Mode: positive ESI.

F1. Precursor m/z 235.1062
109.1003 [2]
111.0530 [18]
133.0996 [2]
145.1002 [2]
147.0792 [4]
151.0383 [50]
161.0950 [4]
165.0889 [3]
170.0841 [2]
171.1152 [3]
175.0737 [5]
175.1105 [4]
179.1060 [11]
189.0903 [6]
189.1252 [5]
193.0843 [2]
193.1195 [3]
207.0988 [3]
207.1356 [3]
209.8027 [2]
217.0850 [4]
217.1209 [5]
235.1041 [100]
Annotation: No annotation. RT = 907 s

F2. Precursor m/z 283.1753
81.9168 [3]
89.0591 [100] C4H9O2+
94.8694 [3]
107.0701 [9] C4H11O3+
109.1010 [5] C8H13+
119.8817 [4]
130.0860 [4]
133.0854 [77] C6H13O3+
151.0961 [6] C6H15O4+
160.0504 [3]
165.0903 [4]
177.1120 [11] C8H17O4+
213.1273 [5]
224.0932 [3]
237.1273 [6]
239.1473 [7] C10H23O6+ loss of C2H4O
255.1016 [6]
255.1367 [6]
265.1217 [7]
Annotation: The ion is C12H27O7+. Likely class: Organooxygen compounds. Possibly formed in the source. RT = 960 s

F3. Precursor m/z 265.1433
57.0699 [13] C4H9+
69.9453 [12]
80.9899 [12]
81.9492 [11]
88.1197 [11]
100.9329 [12]
112.1390 [13]
121.1008 [17] C9H13+
135.1164 [14] C10H15+
145.1006 [15] C11H13+
163.0737 [14] C10H11O2+
163.1113 [20] C11H15O+
165.0904 [12] C10H13O2+
191.1053 [41] C12H15O2+ loss of C3H6O2
201.1263 [18] C14H17O+ loss of CH2O2 + H2O
205.0849 [32] C12H13O3+ loss of C3H8O
205.1215 [25] C13H17O2+ loss of C2H4O2
209.1160 [73] C12H17O3+ loss of C3H4O
219.1010 [20] C13H15O3+ loss of C2H6O
219.1374 [28] C14H19O2+ loss of CH2O2
229.1201 [17]
247.1328 [31]
247.1684 [22]
250.2648 [11]
259.1532 [15]
260.3017 [12]
265.1438 [100] C15H21O4+ precursor
Annotation: The ion is C15H21O4+. RT = 912 s

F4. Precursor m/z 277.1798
54.0225 [2]
78.9359 [2]
86.0252 [2]
118.1439 [2]
121.0644 [3] C8H9O+
136.1581 [2]
137.0599 [2] C8H9O2+
140.1166 [2]
147.0802 [5] C10H11O+
149.0971 [4]
159.0795 [4] C11H11O+
159.1168 [3] C12H15+
161.0961 [5] C11H13O+
165.0543 [3] C9H9O3+
171.1174 [3]
175.0746 [4] C11H11O2+
175.1116 [3] C12H15O+
179.1053 [3] C11H15O2+ loss of C6H10O
182.2191 [2]
189.0908 [4] C12H13O2+ loss of C5H12O
193.1225 [2]
215.1052 [2] C14H15O2+ loss of C3H10O
215.8452 [2]
217.0851 [5]
217.1220 [5] C14H17O2+ loss of C3H8O
221.1168 [15] C13H17O3+ loss of C4H8
231.1012 [6]
231.1378 [7] C15H19O2+ loss of C2H6O
231.1736 [5] C16H23O+ loss of CH2O2
235.1320 [4] C14H19O3+ loss of C3H6
235.1682 [49] C15H23O2+ loss of C2H2O
249.1469 [3] C15H21O3+ loss of C2H4
259.0961 [4]
259.1310 [9]
259.1678 [2] C17H23O2+ loss of H2O
277.1793 [100] C17H25O3+ precursor
Annotation: The ion is C17H25O3+. RT = 958 s.
Candidates for C17H24O3 [M+H]+, with the chance of each: (2,6-ditert-butyl-4-formylphenyl) acetate, CC(=O)Oc1c(C(C)(C)C)cc(C=O)cc1C(C)(C)C (0.09); 1-(3,5-ditert-butyl-4-hydroxyphenyl)propane-1,2-dione, CC(=O)C(=O)c1cc(C(C)(C)C)c(O)c(C(C)(C)C)c1 (0.06); (2,4-ditert-butyl-6-formylphenyl) acetate, CC(=O)Oc1c(C=O)cc(C(C)(C)C)cc1C(C)(C)C (0.04); 3,5-Di-tert-butyl-4-hydroxycinnamic acid, (E)-, CC(C)(C)c1cc(C=CC(=O)O)cc(C(C)(C)C)c1O (0.04); not listed (0.77)

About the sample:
Source given for the study: environmental samples
MS platform: LTQ Orbitrap Elite
Extract: PPL solid-phase extraction
Setting: pier ocean water
Method: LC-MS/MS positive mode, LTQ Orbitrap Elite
Latitude and longitude as deposited: 32.87 N, 117.26 W
Material: seawater or river water
Dataset: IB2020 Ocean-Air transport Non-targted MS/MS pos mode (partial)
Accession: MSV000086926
